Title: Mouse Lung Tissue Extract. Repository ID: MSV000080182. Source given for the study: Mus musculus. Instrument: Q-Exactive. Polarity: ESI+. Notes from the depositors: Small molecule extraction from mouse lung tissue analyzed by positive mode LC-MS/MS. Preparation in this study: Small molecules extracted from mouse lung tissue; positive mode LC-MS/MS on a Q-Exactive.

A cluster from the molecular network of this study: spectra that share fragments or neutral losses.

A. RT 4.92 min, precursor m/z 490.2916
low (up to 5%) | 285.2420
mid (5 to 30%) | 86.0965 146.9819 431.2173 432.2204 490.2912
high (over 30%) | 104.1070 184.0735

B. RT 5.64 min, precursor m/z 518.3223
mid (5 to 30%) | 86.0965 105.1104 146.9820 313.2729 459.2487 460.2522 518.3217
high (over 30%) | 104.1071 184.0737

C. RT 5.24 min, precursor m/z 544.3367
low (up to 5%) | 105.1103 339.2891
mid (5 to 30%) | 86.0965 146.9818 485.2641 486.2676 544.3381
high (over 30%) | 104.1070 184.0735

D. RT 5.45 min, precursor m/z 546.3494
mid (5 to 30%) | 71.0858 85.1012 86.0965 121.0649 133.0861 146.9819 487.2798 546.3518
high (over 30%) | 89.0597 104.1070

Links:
C - A: 54.0451 (+C4H6)
C - B: 26.0144 (+C2H2)
D - C: 2.0126 (+H2)

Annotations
C: Tentative: LPC 18:1 (C26H52NO7P, [M+Na]+). The chain is known only by its carbons and double bonds. (lysophosphatidylcholine)
A: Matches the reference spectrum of LPC 14:0: C22H46NO7P, ion [M+Na]+. Belongs to lysophosphatidylcholine.
B: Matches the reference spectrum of LPC 16:0: C24H50NO7P, ion [M+Na]+. The spectrum gives chain length, not branching or attachment site. Belongs to lysophosphatidylcholine.
D: C26H54NO7P, [M+Na]+: LPC 18:0 or an isomer (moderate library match). The spectrum gives chain length, not branching or attachment site.
